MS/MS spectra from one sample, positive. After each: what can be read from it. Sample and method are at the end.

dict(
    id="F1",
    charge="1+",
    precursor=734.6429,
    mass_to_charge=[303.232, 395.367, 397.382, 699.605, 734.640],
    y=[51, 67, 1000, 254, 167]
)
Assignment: Peaks explained: 699.605 C49H79O2+, 397.382 C29H49+, 395.367 C29H47+, 303.232 C20H31O2+. Likely formula C49H80O3 ([M+NH4]+, ion C49H84NO3+). Class: Steroids and steroid derivatives. Confidence 0.96. Retention 573 s.
Chance of each structure for C49H80O3 [M+NH4]+: CCCCCC=CCC=CCC=CC=CC(O)CCCC(=O)OC1CCC2(C)C(=CCC3C2CCC2(C)C(C(C)CCC(CC)C(C)C)CCC32)C1 (in silico), p=6%; CCCCCC(O)C=CC=CCC=CCC=CCCCC(=O)OC1CCC2(C)C(=CCC3C2CCC2(C)C(C(C)CCC(CC)C(C)C)CCC32)C1 (in silico), p=4%; other, p=90%

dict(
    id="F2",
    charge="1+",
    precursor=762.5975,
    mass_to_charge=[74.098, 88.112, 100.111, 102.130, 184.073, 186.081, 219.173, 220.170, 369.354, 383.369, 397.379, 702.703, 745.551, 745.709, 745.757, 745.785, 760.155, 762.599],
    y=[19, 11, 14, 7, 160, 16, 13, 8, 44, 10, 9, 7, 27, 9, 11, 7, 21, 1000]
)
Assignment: Main product ions: 383.369 C28H47+, 369.354 C27H45+, 220.170 C14H22NO+, 184.073 C5H15NO4P+, 100.111 C6H14N+, 88.112 C5H14N+. Fragments are those of a phosphatidylcholine. Mass fits PC 34:0, C42H84NO8P, as [M+H]+. Only the total of carbons and double bonds is known. Retention 589 s.

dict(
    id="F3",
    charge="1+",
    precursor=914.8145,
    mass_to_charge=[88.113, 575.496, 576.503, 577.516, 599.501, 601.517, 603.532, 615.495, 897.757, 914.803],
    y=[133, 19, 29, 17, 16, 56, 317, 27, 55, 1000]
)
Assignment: Assigned ions: 615.495 C39H67O5+, 603.532 C39H71O4+, 601.517 C39H69O4+, 576.503 C36H66NO4+. Composition C58H108NO6+; not identified further. Class: Glycerolipids. Confidence 0.99. Retention 602 s.

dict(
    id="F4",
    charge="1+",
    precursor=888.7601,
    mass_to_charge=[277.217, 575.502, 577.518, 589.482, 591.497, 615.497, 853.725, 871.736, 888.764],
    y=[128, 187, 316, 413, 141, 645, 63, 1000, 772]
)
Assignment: Assigned ions: 871.736 C55H99O7+, 615.497 C39H67O5+, 589.482 C37H65O5+. Likely formula C55H98O7 ([M+NH4]+, ion C55H102NO7+). Class: Glycerolipids. Confidence 1.00. Retention 571 s.

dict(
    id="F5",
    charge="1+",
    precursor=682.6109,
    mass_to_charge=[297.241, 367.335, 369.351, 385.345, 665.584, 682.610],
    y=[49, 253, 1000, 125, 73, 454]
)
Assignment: Fragments: 665.584 C45H77O3+, 385.345 C27H45O+, 369.351 C27H45+, 367.335 C27H43+. [M+NH4]+ of CE 18:2;O, C45H76O3. Confidence 0.94. Retention 596 s.

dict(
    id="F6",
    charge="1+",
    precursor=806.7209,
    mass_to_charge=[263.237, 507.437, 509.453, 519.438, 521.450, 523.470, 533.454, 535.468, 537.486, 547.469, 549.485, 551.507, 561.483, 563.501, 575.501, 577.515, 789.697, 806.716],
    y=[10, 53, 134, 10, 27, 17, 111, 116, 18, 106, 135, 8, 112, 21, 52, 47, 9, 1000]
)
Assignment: Peaks explained: 549.485 C35H65O4+, 509.453 C32H61O4+. [M+NH4]+ of TG 47:2, C50H92O6 (rule-based lipid annotation). Retention 603 s.

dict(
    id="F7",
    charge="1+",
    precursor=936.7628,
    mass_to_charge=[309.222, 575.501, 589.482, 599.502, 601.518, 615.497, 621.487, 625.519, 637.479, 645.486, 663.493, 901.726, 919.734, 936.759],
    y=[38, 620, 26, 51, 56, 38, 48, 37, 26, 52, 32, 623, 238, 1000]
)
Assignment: Composition C57H103NNaO7+; not identified further. This ion alone may not settle the call. Confidence 0.96. Retention 549 s.

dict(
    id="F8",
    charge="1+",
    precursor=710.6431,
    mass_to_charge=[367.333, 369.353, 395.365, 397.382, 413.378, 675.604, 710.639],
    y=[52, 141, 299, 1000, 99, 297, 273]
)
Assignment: Assigned ions: 675.604 C47H79O2+, 413.378 C29H49O+, 397.382 C29H49+, 395.365 C29H47+, 369.353 C27H45+. Likely formula C47H80O3 ([M+NH4]+, ion C47H84NO3+). Confidence 0.97. Retention 578 s.
Chance of each structure for C47H80O3 [M+NH4]+: CCC=CCC=CCC=CCCCCCCCC(=O)OC1(O)CCCC2CCC3C4CCC(C(C)CCC(CC)C(C)C)C4(C)CCC3C21C, p=7%; CCCCCC=CC=CC(O)CCCCCCCC(=O)OC1CCC2(C)C(=CCC3C2CCC2(C)C(C(C)CCC(CC)C(C)C)CCC32)C1 (in silico), p=6%; CCCCCC(O)C=CC=CCCCCCCCC(=O)OC1CCC2(C)C(=CCC3C2CCC2(C)C(C(C)CCC(CC)C(C)C)CCC32)C1 (in silico), p=5%; CCCCCC1OC1CC=CCCCCCCCC(=O)OC1CCC2(C)C(=CCC3C2CCC2(C)C(C(C)CCC(CC)C(C)C)CCC32)C1 (in silico), p=4%; other, p=78%

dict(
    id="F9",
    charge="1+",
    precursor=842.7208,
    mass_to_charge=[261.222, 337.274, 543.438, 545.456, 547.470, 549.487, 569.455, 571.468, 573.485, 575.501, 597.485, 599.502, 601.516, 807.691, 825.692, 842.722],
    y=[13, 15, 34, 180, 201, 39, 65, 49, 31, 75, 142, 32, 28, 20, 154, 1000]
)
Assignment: Assigned ions: 825.692 C53H93O6+, 597.485 C39H65O4+, 547.470 C35H63O4+, 545.456 C35H61O4+. Level 3: TG 50:5 | C53H92O6 | [M+NH4]+. Only the total of carbons and double bonds is known. Retention 589 s.

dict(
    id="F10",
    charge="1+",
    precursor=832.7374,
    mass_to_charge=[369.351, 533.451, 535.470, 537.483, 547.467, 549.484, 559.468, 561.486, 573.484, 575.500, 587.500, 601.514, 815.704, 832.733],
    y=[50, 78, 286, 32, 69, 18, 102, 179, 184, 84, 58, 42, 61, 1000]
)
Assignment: Peaks explained: 587.500 C38H67O4+, 575.500 C37H67O4+, 573.484 C37H65O4+, 561.486 C36H65O4+, 535.470 C34H63O4+, 369.351 C27H45+. Composition C52H98NO6+; not identified further. Confidence 1.00. Retention 603 s.

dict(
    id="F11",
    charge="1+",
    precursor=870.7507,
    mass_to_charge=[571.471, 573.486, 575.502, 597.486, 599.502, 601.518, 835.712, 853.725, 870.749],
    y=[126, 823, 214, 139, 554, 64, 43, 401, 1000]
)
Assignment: Lipid: TG 52:5 (C55H96O6, [M+NH4]+). Sum composition; the individual chains are not resolved. Retention 601 s.

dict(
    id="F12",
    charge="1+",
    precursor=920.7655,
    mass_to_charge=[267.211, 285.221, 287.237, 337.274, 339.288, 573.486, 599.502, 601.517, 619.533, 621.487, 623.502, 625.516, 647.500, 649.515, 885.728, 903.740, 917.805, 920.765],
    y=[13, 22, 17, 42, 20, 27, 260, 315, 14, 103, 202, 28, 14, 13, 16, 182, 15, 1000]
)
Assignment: Fragment formulas: 623.502 C41H67O4+, 601.517 C39H69O4+, 599.502 C39H67O4+. Lipid: TG 56:8 (C59H98O6, [M+NH4]+). Sum composition; the individual chains are not resolved. Retention 602 s.

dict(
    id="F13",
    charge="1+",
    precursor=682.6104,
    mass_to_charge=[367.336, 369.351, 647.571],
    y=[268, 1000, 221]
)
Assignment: Main product ions: 369.351 C27H45+, 367.336 C27H43+. [M+NH4]+ of CE 18:2;O, C45H76O3. Confidence 0.96. Retention 550 s.

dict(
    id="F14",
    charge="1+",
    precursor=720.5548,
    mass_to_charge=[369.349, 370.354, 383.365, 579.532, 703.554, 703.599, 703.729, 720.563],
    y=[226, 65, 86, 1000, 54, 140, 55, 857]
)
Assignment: Fragments: 579.532 C37H71O4+, 383.365 C28H47+. phosphatidylethanolamine; PE 34:0; C39H78NO8P; [M+H]+. Sum composition; the individual chains are not resolved. Retention 583 s.

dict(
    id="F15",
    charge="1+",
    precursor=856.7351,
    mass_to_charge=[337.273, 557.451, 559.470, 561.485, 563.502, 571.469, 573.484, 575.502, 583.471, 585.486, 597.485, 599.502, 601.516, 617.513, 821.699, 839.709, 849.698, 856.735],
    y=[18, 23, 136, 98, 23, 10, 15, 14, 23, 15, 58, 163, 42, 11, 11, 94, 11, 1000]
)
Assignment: Assigned ions: 599.502 C39H67O4+, 559.470 C36H63O4+. Lipid: TG 51:5 (C54H94O6, [M+NH4]+). Only the total of carbons and double bonds is known. Retention 598 s.

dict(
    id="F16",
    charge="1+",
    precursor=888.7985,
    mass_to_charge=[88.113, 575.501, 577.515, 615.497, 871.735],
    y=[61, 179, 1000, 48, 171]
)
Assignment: Fragments: 577.515 C37H69O4+, 575.501 C37H67O4+. Likely formula C56H102O6 ([M+NH4]+, ion C56H106NO6+). Confidence 0.91. Retention 599 s.

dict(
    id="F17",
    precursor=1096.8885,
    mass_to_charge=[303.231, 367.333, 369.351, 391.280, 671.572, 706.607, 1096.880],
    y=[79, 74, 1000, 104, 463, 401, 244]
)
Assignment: Unassigned. Retention 554 s.

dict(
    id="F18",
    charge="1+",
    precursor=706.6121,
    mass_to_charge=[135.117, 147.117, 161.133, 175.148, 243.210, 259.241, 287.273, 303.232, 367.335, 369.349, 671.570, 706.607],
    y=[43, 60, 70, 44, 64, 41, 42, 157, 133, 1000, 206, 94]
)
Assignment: Assigned ions: 369.349 C27H45+, 367.335 C27H43+, 303.232 C20H31O2+, 161.133 C12H17+. [M+NH4]+ of CE 20:4;O, C47H76O3. Confidence 0.97. Retention 553 s.

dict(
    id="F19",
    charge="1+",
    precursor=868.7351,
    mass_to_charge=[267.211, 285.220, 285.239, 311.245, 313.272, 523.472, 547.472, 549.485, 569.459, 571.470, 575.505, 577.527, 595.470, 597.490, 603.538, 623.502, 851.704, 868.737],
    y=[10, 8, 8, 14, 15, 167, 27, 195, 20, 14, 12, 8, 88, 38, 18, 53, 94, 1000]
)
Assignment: Assigned ions: 623.502 C41H67O4+, 597.490 C39H65O4+, 595.470 C39H63O4+, 549.485 C35H65O4+, 547.472 C35H63O4+, 523.472 C33H63O4+. Composition C55H98NO6+; not identified further. Class: Glycerolipids. Confidence 0.99. Retention 601 s.

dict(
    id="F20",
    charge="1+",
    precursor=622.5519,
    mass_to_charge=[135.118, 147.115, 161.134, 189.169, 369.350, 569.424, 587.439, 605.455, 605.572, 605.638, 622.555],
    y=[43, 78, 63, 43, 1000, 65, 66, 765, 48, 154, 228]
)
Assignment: Main product ions: 369.350 C27H45+, 161.134 C12H17+. Fragments are those of a cholesteryl ester. Mass fits CE 15:3, C42H68O2, as [M+NH4]+. Double-bond position and branching are not determined. Retention 555 s.

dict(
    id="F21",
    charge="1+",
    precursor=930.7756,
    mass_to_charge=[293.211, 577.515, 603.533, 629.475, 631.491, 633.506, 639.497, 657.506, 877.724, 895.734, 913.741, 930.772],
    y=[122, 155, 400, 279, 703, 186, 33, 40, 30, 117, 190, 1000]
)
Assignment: Main product ions: 631.491 C39H67O6+, 603.533 C39H71O4+. Composition C57H104NO8+; not identified further. Class: Glycerolipids. Confidence 0.94. Retention 546 s.

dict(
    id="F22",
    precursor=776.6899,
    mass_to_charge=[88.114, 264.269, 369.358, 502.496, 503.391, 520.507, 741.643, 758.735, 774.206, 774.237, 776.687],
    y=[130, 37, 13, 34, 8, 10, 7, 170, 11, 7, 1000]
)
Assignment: No confident match or formula. Retention 579 s.

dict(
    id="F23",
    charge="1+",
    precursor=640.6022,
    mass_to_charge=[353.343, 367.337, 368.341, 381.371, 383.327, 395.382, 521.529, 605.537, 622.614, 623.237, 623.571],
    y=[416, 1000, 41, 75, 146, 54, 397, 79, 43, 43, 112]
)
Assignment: Assigned ions: 367.337 C27H43+, 353.343 C23H45O2+. Likely formula C43H74O2 ([M+NH4]+, ion C43H78NO2+). Class: Steroids and steroid derivatives. Confidence 0.93. Retention 588 s.

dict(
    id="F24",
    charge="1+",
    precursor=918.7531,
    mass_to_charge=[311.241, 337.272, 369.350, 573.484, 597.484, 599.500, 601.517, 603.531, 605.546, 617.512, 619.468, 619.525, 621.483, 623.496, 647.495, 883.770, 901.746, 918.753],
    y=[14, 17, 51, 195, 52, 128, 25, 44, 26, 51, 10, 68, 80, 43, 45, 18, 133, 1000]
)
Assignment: Peaks explained: 621.483 C41H65O4+, 619.525 C39H71O5+, 599.500 C39H67O4+, 573.484 C37H65O4+. Composition C59H100NO6+; not identified further. Confidence 0.94. Retention 594 s.

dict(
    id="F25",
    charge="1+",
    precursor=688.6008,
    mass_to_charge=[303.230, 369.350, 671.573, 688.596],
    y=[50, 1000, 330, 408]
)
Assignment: Assigned ions: 671.573 C47H75O2+, 369.350 C27H45+. [M+NH4]+ of CE 20:5, C47H74O2 (rule-based lipid annotation). Retention 552 s.

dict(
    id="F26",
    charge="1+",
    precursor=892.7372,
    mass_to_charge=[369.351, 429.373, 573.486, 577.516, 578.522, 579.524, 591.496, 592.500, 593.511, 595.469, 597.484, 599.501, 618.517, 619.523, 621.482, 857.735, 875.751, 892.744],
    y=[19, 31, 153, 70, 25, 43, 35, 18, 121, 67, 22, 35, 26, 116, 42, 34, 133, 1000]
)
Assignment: Main product ions: 595.469 C39H63O4+, 593.511 C37H69O5+, 577.516 C37H69O4+, 573.486 C37H65O4+. Composition C57H98NO6+; not identified further. Class: Glycerolipids. Confidence 0.96. Retention 586 s.

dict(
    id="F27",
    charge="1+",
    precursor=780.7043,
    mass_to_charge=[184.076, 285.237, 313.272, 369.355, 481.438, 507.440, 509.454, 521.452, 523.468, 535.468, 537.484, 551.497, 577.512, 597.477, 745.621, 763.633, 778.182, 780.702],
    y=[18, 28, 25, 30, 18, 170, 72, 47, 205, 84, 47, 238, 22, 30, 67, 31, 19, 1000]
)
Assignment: Fragments: 523.468 C33H63O4+, 509.454 C32H61O4+, 507.440 C32H59O4+. Lipid: TG 45:1 (C48H90O6, [M+NH4]+). Retention 603 s.

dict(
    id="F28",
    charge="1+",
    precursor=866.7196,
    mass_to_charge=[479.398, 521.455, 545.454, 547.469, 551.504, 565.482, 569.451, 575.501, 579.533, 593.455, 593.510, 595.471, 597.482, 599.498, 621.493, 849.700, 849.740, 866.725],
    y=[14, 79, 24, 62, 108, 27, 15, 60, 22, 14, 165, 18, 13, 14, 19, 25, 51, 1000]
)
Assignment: Assigned ions: 593.510 C37H69O5+, 551.504 C35H67O4+. Level 3: TG 52:7 | C55H92O6 | [M+NH4]+. Retention 589 s.

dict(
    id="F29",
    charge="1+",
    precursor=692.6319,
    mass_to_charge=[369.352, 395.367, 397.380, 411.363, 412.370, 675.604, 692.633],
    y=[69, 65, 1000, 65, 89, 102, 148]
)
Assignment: Fragments: 675.604 C47H79O2+, 397.380 C29H49+, 395.367 C29H47+, 369.352 C27H45+. Likely formula C47H78O2 ([M+NH4]+, ion C47H82NO2+). Class: Steroids and steroid derivatives. Confidence 0.98. Retention 575 s.
Chance of each structure for C47H78O2 [M+NH4]+: CCCCCC=CCC=CCC=CCCCCC(=O)OC1CCC2(C)C(=CCC3C2CCC2(C)C(C(C)CCC(CC)C(C)C)CCC32)C1, p=49%; CCC=CCC=CCC=CCCCCCCCCC(=O)OC1CCC2(C)C(=CCC3C2CCC2(C)C(C(C)CCC(C)C(C)C)CCC32)C1, p=4%; other, p=47%

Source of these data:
Organism: Rattus norvegicus
Sample metadata: time: 52 weeks of diet; treatment: caloric restriction 40%; feeding state: Fed; material: plasma; method: reversed phase LC-QTOF; genotype: low capacity runner
Project: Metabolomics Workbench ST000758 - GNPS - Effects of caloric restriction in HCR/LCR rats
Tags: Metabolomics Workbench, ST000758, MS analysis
